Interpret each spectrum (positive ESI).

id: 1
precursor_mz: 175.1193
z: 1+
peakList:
  60.056: 23
  70.065: 100  # C4H8N+ loss of C2H7N3O2
  72.081: 9  # C4H10N+ loss of C2H5N3O2
  76.076: 8  # C3H10NO+ loss of C3H5N3O
  101.060: 19
  112.076: 35
  113.071: 41  # C5H9N2O+ loss of CH6N2O
  114.055: 9  # C5H8NO2+ loss of CH7N3
  115.086: 88  # C5H11N2O+ loss of CH4N2O
  116.070: 49  # C5H10NO2+ loss of CH5N3
  130.097: 8  # C5H12N3O+ loss of CH3NO
  140.107: 24
  157.097: 10
  158.081: 22
  158.117: 9
  159.076: 75
  166.047: 10
  175.119: 22  # C6H15N4O2+ (precursor)
-> Ion formula C6H15N4O2+; adduct and structure open. Possibly formed in the source. Estimated probability 1.00. Observed at 0.3 min.

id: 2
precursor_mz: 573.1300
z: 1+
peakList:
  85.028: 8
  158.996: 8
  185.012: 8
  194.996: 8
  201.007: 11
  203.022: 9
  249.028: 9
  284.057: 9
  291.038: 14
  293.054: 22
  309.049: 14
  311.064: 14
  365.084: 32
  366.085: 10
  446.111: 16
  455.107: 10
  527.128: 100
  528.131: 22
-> Not annotated. Observed at 0.3 min.

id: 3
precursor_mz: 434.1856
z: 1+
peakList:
  69.034: 64  # C4H5O+
  72.081: 25
  81.034: 27  # C5H5O+
  83.049: 20  # C5H7O+
  85.028: 40  # C4H5O2+
  97.028: 13  # C5H5O2+
  99.044: 19  # C5H7O2+
  109.028: 27  # C6H5O2+
  111.044: 29  # C6H7O2+
  127.039: 89  # C6H7O3+
  129.055: 63  # C6H9O3+
  147.065: 45  # C6H11O4+
  165.076: 41  # C6H13O5+
  182.081: 12  # C9H12NO3+
  183.086: 100  # C6H15O6+
  199.060: 11  # C9H11O5+
  255.107: 20  # C9H19O8+ loss of C6H13NO5
  273.073: 14
-> Ion formula C15H32NO13+; adduct and structure open. Estimated probability 0.99. Observed at 0.4 min.

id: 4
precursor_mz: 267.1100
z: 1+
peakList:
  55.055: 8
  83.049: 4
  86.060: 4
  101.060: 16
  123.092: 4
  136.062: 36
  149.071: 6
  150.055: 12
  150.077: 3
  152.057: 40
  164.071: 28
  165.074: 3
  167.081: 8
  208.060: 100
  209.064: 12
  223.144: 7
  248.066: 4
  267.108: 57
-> Unassigned. Observed at 0.4 min.

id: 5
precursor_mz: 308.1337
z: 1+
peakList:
  57.034: 8  # C3H5O+
  69.034: 68  # C4H5O+
  81.034: 14  # C5H5O+
  83.049: 29  # C5H7O+
  84.081: 7
  85.029: 18  # C4H5O2+
  87.044: 11  # C4H7O2+
  97.028: 18  # C5H5O2+
  99.044: 12  # C5H7O2+
  111.044: 38  # C6H7O2+ loss of C6H15NO6
  114.103: 15
  127.039: 14  # C6H7O3+ loss of C6H15NO5
  129.055: 87  # C6H9O3+ loss of C6H13NO5
  147.065: 45  # C6H11O4+ loss of C6H11NO4
  165.076: 100  # C6H13O5+ loss of C6H9NO3
  175.060: 15  # C7H11O5+ loss of C5H11NO3
  193.071: 15  # C7H13O6+ loss of C5H9NO2
  261.097: 12  # C11H17O7+ loss of CH5NO
-> Best ion formula, uncertain: C12H22NO8+. Estimated probability 0.77. Observed at 0.5 min.

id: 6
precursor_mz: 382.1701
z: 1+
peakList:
  69.034: 26  # C4H5O+
  81.034: 13  # C5H5O+
  83.049: 29  # C5H7O+
  85.028: 9  # C4H5O2+
  95.049: 12  # C6H7O+
  99.044: 13  # C5H7O2+
  103.039: 7  # C4H7O3+
  109.028: 23  # C6H5O2+
  111.044: 100  # C6H7O2+
  112.048: 7
  127.039: 27  # C6H7O3+
  129.054: 23  # C6H9O3+
  136.076: 8
  175.060: 10  # C7H11O5+
  255.085: 7  # C12H15O6+ loss of C3H13NO4
  273.096: 7  # C12H17O7+ loss of C3H11NO3
  309.184: 11
  327.195: 9
-> C15H28NO10+; most likely C15H24O10 as [M+NH4]+. No structure assigned. Estimated probability 0.92. Observed at 0.7 min.

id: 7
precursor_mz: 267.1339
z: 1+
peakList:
  55.055: 16  # C4H7+
  59.050: 4  # C3H7O+
  70.065: 3
  72.081: 4  # C4H10N+ loss of C9H9NO4
  74.060: 12  # C3H8NO+ loss of C10H11NO3
  83.049: 6  # C5H7O+ loss of C8H12N2O3
  84.081: 4  # C5H10N+ loss of C8H9NO4
  86.097: 3
  98.984: 3
  101.060: 24  # C5H9O2+ loss of C8H10N2O2
  120.081: 9  # C8H10N+ loss of C5H9NO4
  125.071: 8  # C6H9N2O+ loss of C7H10O3
  136.062: 3
  136.076: 3
  166.086: 9  # C9H12NO2+ loss of C4H7NO2
  167.082: 89  # C8H11N2O2+ loss of C5H8O2
  168.085: 9
  267.134: 100  # C13H19N2O4+ (precursor)
-> Best ion formula, uncertain: C13H19N2O4+. Estimated probability 0.73. Observed at 1.0 min.

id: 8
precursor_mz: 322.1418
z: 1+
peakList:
  70.065: 12  # C4H8N+
  72.081: 12  # C4H10N+
  84.081: 21  # C5H10N+
  85.028: 4
  86.096: 5  # C5H12N+
  110.071: 53  # C5H8N3+
  114.103: 4  # C5H12N3+
  120.081: 8  # C8H10N+
  129.102: 5  # C6H13N2O+ loss of C9H7NO4
  130.086: 13  # C6H12NO2+ loss of C9H8N2O3
  147.113: 12  # C6H15N2O2+ loss of C9H5NO3
  156.077: 100  # C6H10N3O2+ loss of C9H10O3
  167.070: 16  # C9H11O3+ loss of C6H9N3O2
  183.113: 5  # C9H15N2O2+ loss of C6H5NO3
  260.102: 11  # C13H14N3O3+ loss of C2H6O2
  277.094: 4
  303.133: 4
  322.139: 10  # C15H20N3O5+ (precursor)
-> C15H20N3O5+; most likely C15H19N3O5 as [M+H]+. No structure assigned. Likely class: Carboxylic acids and derivatives. Estimated probability 0.97. Observed at 1.1 min.
Possible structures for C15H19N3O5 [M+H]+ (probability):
  COc1cc(CNC(Cc2cnc[nH]2)C(=O)O)cc(OC)c1O: 0.15
  not listed: 0.85

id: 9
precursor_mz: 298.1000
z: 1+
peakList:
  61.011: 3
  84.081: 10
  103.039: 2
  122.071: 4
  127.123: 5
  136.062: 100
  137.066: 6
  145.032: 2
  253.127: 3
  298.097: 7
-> Unknown. Observed at 1.1 min.

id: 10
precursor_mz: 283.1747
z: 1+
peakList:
  70.065: 3
  84.081: 3
  86.096: 3
  87.044: 2  # C4H7O2+ loss of C8H20O5
  89.060: 100  # C4H9O2+ from *CCOCCO
  90.063: 4
  99.044: 6
  107.049: 3
  133.086: 42
  134.089: 2
  136.076: 3
  177.112: 8  # C8H17O4+ from *CCOCCOCCOCCO
  195.113: 3
  237.123: 2
  239.149: 2  # C10H23O6+ loss of C2H4O
  259.040: 2
  265.105: 2
  283.176: 11  # C12H27O7+ (precursor)
-> [M+H]+, C12H26O7, OCCOCCOCCOCCOCCOCCO, Hexaethylene glycol [level 2]. Observed at 1.5 min.

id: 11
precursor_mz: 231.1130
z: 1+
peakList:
  84.045: 10
  86.097: 10
  102.055: 9  # C4H8NO2+ loss of C9H7N
  130.050: 24
  130.065: 15  # C9H8N+ loss of C4H7NO2
  144.081: 76  # C10H10N+ loss of C3H5NO2
  145.084: 9
  146.060: 9  # C9H8NO+ loss of C4H7NO
  146.097: 15
  148.060: 20
  158.097: 100  # C11H12N+ loss of C2H3NO2
  159.101: 12
  168.081: 13  # C12H10N+ loss of CH5NO2
  185.108: 10  # C12H13N2+ loss of CH2O2
  188.071: 31  # C11H10NO2+ loss of C2H5N
  202.086: 8
  214.087: 33  # C13H12NO2+ loss of NH3
  231.113: 38  # C13H15N2O2+ (precursor)
-> [M+H]+ of C13H14N2O2. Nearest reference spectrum Tetrahydroharman-3-carboxylic acid, CC1NC(C(=O)O)Cc2c1[nH]c1ccccc21; the fit is partial, so an isomer is as likely. Observed at 1.7 min.

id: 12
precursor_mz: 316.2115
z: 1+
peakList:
  62.060: 7  # C2H8NO+
  70.066: 4  # C4H8N+
  72.081: 5  # C4H10N+
  81.070: 7  # C6H9+
  84.081: 8  # C5H10N+
  86.096: 10  # C5H12N+
  102.091: 100  # C5H12NO+
  103.095: 6
  115.039: 4
  116.071: 5  # C5H10NO2+
  123.117: 22  # C9H15+ loss of C7H15NO5
  128.107: 4  # C7H14NO+ loss of C9H16O4
  129.102: 3
  149.060: 7  # C9H9O2+ loss of C7H21NO3
  158.118: 25  # C8H16NO2+ loss of C8H14O3
  159.120: 3
  233.115: 2
  316.212: 47  # C16H30NO5+ (precursor)
-> C16H30NO5+; most likely C16H29NO5 as [M+H]+. No structure assigned. Estimated probability 0.94. Observed at 1.7 min.
Possible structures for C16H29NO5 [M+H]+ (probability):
  COC(=O)CCC(=O)OCCN1C(C)(C)CC(O)CC1(C)C: 0.10
  CC1(C)CC(OC(=O)CCCC(=O)O)CC(C)(C)N1CCO (in silico): 0.04
  COC(=O)CCC(=O)OC1CC(C)(C)N(CCO)C(C)(C)C1 (in silico): 0.04
  not listed: 0.82

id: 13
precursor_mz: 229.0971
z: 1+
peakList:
  84.081: 4
  86.097: 4
  100.076: 4
  113.060: 4  # C6H9O2+ loss of C7H4N2
  138.091: 3
  147.080: 2
  152.070: 4  # C8H10NO2+ loss of C5H3N
  156.102: 3
  163.941: 3
  165.091: 4
  170.117: 6
  183.092: 66  # C12H11N2+ loss of CH2O2
  184.095: 9
  188.071: 4  # C11H10NO2+ loss of C2H3N
  210.111: 3
  211.086: 2
  212.128: 3
  229.097: 100  # C13H13N2O2+ (precursor)
-> Best ion formula, uncertain: C13H13N2O2+. Estimated probability 0.62. Observed at 1.9 min.
Possible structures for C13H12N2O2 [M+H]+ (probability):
  CC1=NC(C(=O)O)Cc2c1[nH]c1ccccc21: 0.24
  2-(ethynylamino)-3-(1H-indol-3-yl)propanoic acid, C#CNC(Cc1c[nH]c2ccccc12)C(=O)O: 0.10
  2-[1-(2-cyanoethyl)indol-3-yl]acetic acid, N#CCCn1cc(CC(=O)O)c2ccccc21: 0.05
  not listed: 0.61

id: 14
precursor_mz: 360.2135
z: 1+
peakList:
  70.065: 51  # C4H8N+
  72.081: 100  # C4H10N+
  84.081: 17  # C5H10N+
  86.097: 40  # C5H12N+
  88.076: 12  # C4H10NO+
  102.055: 17  # C4H8NO2+
  116.071: 16  # C5H10NO2+
  120.081: 13  # C8H10N+
  126.092: 12  # C7H12NO+
  132.102: 13  # C6H14NO2+
  143.118: 13  # C7H15N2O+
  174.087: 17  # C6H12N3O3+ loss of C10H18O3
  197.129: 12  # C10H17N2O2+ loss of C6H13NO4
  201.123: 50  # C9H17N2O3+ loss of C7H13NO3
  217.135: 13
  221.129: 11
  229.118: 45  # C10H17N2O4+ loss of C6H13NO2
  243.134: 19  # C11H19N2O4+ loss of C5H11NO2
-> C16H30N3O6+; most likely C16H29N3O6 as [M+H]+. No structure assigned. Estimated probability 0.95. Observed at 2.0 min.

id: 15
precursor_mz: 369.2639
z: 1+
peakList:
  81.070: 29
  105.070: 17  # C8H9+
  107.086: 16  # C8H11+
  131.086: 15  # C10H11+
  133.101: 23
  135.117: 17  # C10H15+
  145.101: 19  # C11H13+
  147.117: 15  # C11H15+
  159.117: 21  # C12H15+
  185.133: 18  # C14H17+ loss of C7H20O5
  267.210: 16  # C20H27+ loss of CH10O5
  279.210: 41  # C21H27+ loss of H10O5
  285.221: 28
  297.221: 100  # C21H29O+ loss of H8O4
  298.224: 22
  315.231: 68  # C21H31O2+ loss of 3 H2O
  316.235: 18
  333.242: 27  # C21H33O3+ loss of 2 H2O
-> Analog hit: 5beta-Bufol | CC(CCCC(C)(O)CO)C1CCC2C3C(O)CC4CC(O)CCC4(C)C3CC(O)C12C | [M+H]+ | delta -84.0939 | -C6H12. (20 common, 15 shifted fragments) That gives C21H36O5 ([M+H]+). The link is tentative. Observed at 2.2 min.

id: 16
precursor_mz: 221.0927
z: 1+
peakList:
  57.070: 2
  58.066: 6  # C3H8N+ loss of C8H5NO3
  87.044: 3  # C4H7O2+ loss of C7H6N2O
  90.977: 2
  91.054: 2  # C7H7+ loss of C4H6N2O3
  101.060: 2
  119.049: 6  # C8H7O+ loss of C3H6N2O2
  133.101: 2
  161.071: 47  # C9H9N2O+ loss of C2H4O2
  162.074: 5
  163.039: 4  # C9H7O3+ loss of C2H6N2
  163.075: 2
  175.087: 6  # C10H11N2O+ loss of CH2O2
  175.148: 2
  176.070: 2  # C10H10NO2+ loss of CH3NO
  178.123: 6
  203.082: 3  # C11H11N2O2+ loss of H2O
  221.092: 100  # C11H13N2O3+ (precursor)
-> C11H13N2O3+; most likely C11H12N2O3 as [M+H]+. No structure assigned. Estimated probability 0.83. Observed at 2.2 min.

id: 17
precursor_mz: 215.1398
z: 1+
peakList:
  56.050: 11  # C3H6N+ loss of C7H13NO3
  67.055: 5  # C5H7+ loss of C5H12N2O3
  69.070: 7  # C5H9+ loss of C5H10N2O3
  91.054: 3
  93.070: 3
  95.085: 5  # C7H11+ loss of C3H8N2O3
  109.101: 20  # C8H13+ loss of C2H6N2O3
  119.085: 4  # C9H11+ loss of CH8N2O3
  126.091: 3
  136.112: 3
  137.096: 20  # C9H13O+ loss of CH6N2O2
  138.099: 2
  154.123: 100  # C9H16NO+ loss of CH3NO2
  155.126: 11
  170.117: 4  # C9H16NO2+ loss of CH3NO
  172.133: 42  # C9H18NO2+ loss of HNCO
  173.136: 4
  197.130: 3
-> Ion formula C10H19N2O3+; adduct and structure open. Estimated probability 1.00. Observed at 2.2 min.

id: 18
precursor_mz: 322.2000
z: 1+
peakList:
  55.055: 5  # C4H7+
  81.070: 5  # C6H9+
  83.049: 4  # C5H7O+
  101.060: 6  # C5H9O2+
  122.060: 4  # C7H8NO+
  124.076: 25  # C7H10NO+ loss of C11H18O3
  126.091: 4  # C7H12NO+ loss of C11H16O3
  136.076: 9  # C8H10NO+ loss of C10H18O3
  138.091: 11  # C8H12NO+ loss of C10H16O3
  150.055: 5  # C8H8NO2+ loss of C10H20O2
  164.071: 100  # C9H10NO2+ loss of C9H18O2
  166.086: 6  # C9H12NO2+ loss of C9H16O2
  180.102: 7  # C10H14NO2+ loss of C8H14O2
  182.081: 89  # C9H12NO3+ loss of C9H16O
  196.097: 14  # C10H14NO3+ loss of C8H14O
  204.138: 9  # C13H18NO+ loss of C5H10O3
  222.149: 9  # C13H20NO2+ loss of C5H8O2
  322.202: 38  # C18H28NO4+ (precursor)
-> Ion formula C18H28NO4+; adduct and structure open. Estimated probability 1.00. Observed at 2.3 min.

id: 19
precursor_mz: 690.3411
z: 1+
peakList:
  70.065: 23  # C4H8N+
  86.097: 5  # C5H12N+
  104.053: 4  # C4H10NS+
  116.071: 11  # C5H10NO2+
  126.091: 3
  146.063: 3
  182.081: 2
  213.123: 100  # C10H17N2O3+
  214.127: 8
  217.100: 4
  245.097: 4
  301.121: 2
  347.158: 3
-> Ion formula C30H52N5O11S+; adduct and structure open. Estimated probability 0.91. Observed at 2.4 min.

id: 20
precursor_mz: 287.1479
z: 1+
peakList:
  81.070: 30  # C6H9+
  91.054: 30  # C7H7+ loss of C7H16O6
  97.065: 32  # C6H9O+ loss of C8H14O5
  105.070: 24  # C8H9+ loss of C6H14O6
  109.065: 55  # C7H9O+ loss of C7H14O5
  113.060: 29  # C6H9O2+ loss of C8H14O4
  137.060: 82  # C8H9O2+ loss of C6H14O4
  145.101: 31  # C11H13+ loss of C3H10O6
  169.101: 73  # C13H13+ loss of CH10O6
  173.096: 28  # C12H13O+ loss of C2H10O5
  187.112: 95  # C13H15O+ loss of CH8O5
  188.115: 24
  205.122: 29  # C13H17O2+ loss of CH6O4
  210.149: 49
  215.107: 100  # C14H15O2+ loss of H8O4
  233.117: 61  # C14H17O3+ loss of 3 H2O
  251.128: 30  # C14H19O4+ loss of 2 H2O
  287.145: 28
-> C14H23O6+; most likely C14H22O6 as [M+H]+. No structure assigned. Estimated probability 0.92. Observed at 2.4 min.

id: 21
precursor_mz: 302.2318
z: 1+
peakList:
  81.070: 32  # C6H9+
  93.070: 23  # C7H9+
  95.086: 52  # C7H11+
  107.085: 25  # C8H11+ loss of C8H21NO4
  109.101: 28  # C8H13+ loss of C8H19NO4
  119.085: 23  # C9H11+ loss of C7H21NO4
  121.101: 45
  133.101: 30
  135.117: 27  # C10H15+ loss of C6H17NO4
  145.101: 20  # C11H13+ loss of C5H19NO4
  147.117: 23  # C11H15+ loss of C5H17NO4
  180.102: 91
  249.185: 31  # C16H25O2+ loss of 2 H2O + NH3
  257.190: 24
  266.211: 27  # C16H28NO2+ loss of 2 H2O
  284.222: 93  # C16H30NO3+ loss of H2O
  285.223: 35
  302.232: 100  # C16H32NO4+ (precursor)
-> Best ion formula, uncertain: C16H32NO4+. Estimated probability 0.78. Observed at 2.6 min.

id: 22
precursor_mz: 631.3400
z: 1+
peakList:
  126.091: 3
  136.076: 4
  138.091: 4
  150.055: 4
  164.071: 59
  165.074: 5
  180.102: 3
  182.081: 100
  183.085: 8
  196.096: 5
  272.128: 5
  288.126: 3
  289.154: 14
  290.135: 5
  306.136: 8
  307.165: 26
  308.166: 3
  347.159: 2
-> Not annotated. Observed at 2.6 min.

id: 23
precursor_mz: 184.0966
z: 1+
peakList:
  67.055: 3
  72.937: 4
  84.960: 11
  93.070: 3
  95.086: 14  # C7H11+ loss of C2H3NO3
  98.984: 5
  105.033: 3
  107.085: 3
  113.964: 24
  125.096: 3
  131.974: 9
  138.091: 66  # C8H12NO+ loss of CH2O2
  139.095: 6
  141.959: 5
  143.997: 3
  159.969: 6
  166.086: 100  # C9H12NO2+ loss of H2O
  167.090: 10
-> C9H14NO3+; most likely C9H13NO3 as [M+H]+. No structure assigned. Estimated probability 0.93. Observed at 2.8 min.

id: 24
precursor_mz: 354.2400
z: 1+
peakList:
  55.055: 13  # C4H7+
  81.070: 10  # C6H9+
  83.086: 29  # C6H11+
  85.065: 8  # C5H9O+
  95.086: 11  # C7H11+
  126.091: 100  # C7H12NO+
  134.096: 43  # C9H12N+
  138.091: 14  # C8H12NO+
  166.086: 60  # C9H12NO2+ loss of C9H20N2O2
  170.118: 40  # C9H16NO2+ loss of C9H16N2O2
  184.097: 56  # C9H14NO3+ loss of C9H18N2O
  196.097: 22  # C10H14NO3+ loss of C8H18N2O
  237.160: 12  # C13H21N2O2+ loss of C5H11NO2
  291.170: 74  # C16H23N2O3+ loss of C2H9NO
  292.173: 15
  309.180: 35  # C16H25N2O4+ loss of C2H7N
  335.195: 14
  337.162: 9
-> Ion formula C18H32N3O4+; adduct and structure open. Estimated probability 0.96. Observed at 2.8 min.

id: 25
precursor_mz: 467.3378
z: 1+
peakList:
  81.070: 40  # C6H9+
  95.086: 25  # C7H11+
  107.086: 26  # C8H11+
  109.101: 62  # C8H13+
  119.085: 20  # C9H11+
  141.091: 29  # C8H13O2+
  145.101: 33  # C11H13+
  156.077: 23
  157.101: 21  # C12H13+
  159.117: 21  # C12H15+
  251.179: 28  # C19H23+
  269.190: 22
  377.284: 53  # C27H37O+ loss of H10O5
  395.295: 100  # C27H39O2+ loss of H8O4
  396.298: 33
  413.305: 92  # C27H41O3+ loss of 3 H2O
  414.308: 31
  431.317: 30  # C27H43O4+ loss of 2 H2O
-> C27H47O6+; most likely C27H46O6 as [M+H]+. No structure assigned. Estimated probability 0.94. Observed at 2.9 min.

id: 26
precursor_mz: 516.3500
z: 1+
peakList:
  81.070: 9  # C6H9+
  93.070: 7  # C7H9+
  95.086: 8  # C7H11+
  156.077: 7
  157.101: 9  # C12H13+
  159.117: 8  # C12H15+
  180.102: 10  # C10H14NO2+
  249.162: 7  # C19H21+
  251.180: 17  # C19H23+
  269.190: 7  # C19H25O+
  363.269: 12
  381.280: 11  # C26H37O2+ loss of CH13NO6
  409.274: 66
  410.277: 22
  427.284: 100  # C27H39O4+ loss of H11NO4
  428.287: 30
  445.295: 42  # C27H41O5+ loss of H9NO3
  446.297: 14
-> Ion formula C27H50NO8+; adduct and structure open. Estimated probability 0.91. Observed at 2.9 min.

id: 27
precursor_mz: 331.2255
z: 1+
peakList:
  81.070: 44  # C6H9+
  93.070: 34  # C7H9+
  95.086: 40  # C7H11+
  105.070: 31  # C8H9+
  107.086: 41  # C8H11+
  119.086: 47  # C9H11+
  121.101: 32
  131.086: 34  # C10H11+
  133.101: 43
  145.101: 44  # C11H13+ loss of C10H18O3
  147.117: 33  # C11H15+ loss of C10H16O3
  159.117: 37  # C12H15+ loss of C9H16O3
  171.117: 59  # C13H15+ loss of C8H16O3
  173.132: 44  # C13H17+ loss of C8H14O3
  187.148: 69  # C14H19+ loss of C7H12O3
  199.148: 45  # C15H19+ loss of C6H12O3
  313.215: 100  # C21H29O2+ loss of H2O
  331.227: 63  # C21H31O3+ (precursor)
-> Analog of 9-acetyl-17-hydroxy-10,14-dimethyl-20-oxahexacyclo[11.9.0.0<2,10>.0<4,9>.0<14, 19>.0<19,21>]docosane (CC(=O)C12CCCCC1CC1C3CC4OC45CC(O)CCC5(C)C3CCC12C); mass difference -56.0626, -C4H8. (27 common, 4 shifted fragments) That gives C21H30O3 ([M+H]+). The formula is firmer than the structure. Observed at 3.0 min.

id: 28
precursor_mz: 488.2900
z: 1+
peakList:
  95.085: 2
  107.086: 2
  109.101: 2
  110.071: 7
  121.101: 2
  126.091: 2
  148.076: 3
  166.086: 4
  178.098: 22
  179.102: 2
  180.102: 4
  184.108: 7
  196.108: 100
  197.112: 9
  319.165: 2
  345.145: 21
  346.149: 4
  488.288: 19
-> No confident match or formula. Observed at 3.1 min.

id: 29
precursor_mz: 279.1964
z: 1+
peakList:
  57.070: 17  # C4H9+
  81.070: 61  # C6H9+ loss of C11H18O3
  95.086: 18  # C7H11+ loss of C10H16O3
  113.964: 81
  121.101: 16
  131.974: 25
  133.101: 30
  147.117: 16  # C11H15+ loss of C6H12O3
  149.023: 63
  154.990: 21
  159.117: 34  # C12H15+ loss of C5H12O3
  215.180: 100  # C16H23+ loss of CH2O2 + H2O
  216.183: 21
  232.141: 27
  243.174: 17  # C17H23O+ loss of 2 H2O
  260.137: 23
  261.112: 19
  261.184: 44  # C17H25O2+ loss of H2O
-> Ion formula C17H27O3+; adduct and structure open. Estimated probability 0.99. Observed at 3.5 min.

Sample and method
Source: Rattus norvegicus
Mass spectrometer: Q Exactive
Study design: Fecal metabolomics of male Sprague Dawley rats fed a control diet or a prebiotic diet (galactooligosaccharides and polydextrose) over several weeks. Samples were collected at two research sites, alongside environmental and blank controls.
Material: feces
Project: ONR RatStudy
Keywords: Sleep Deprivation
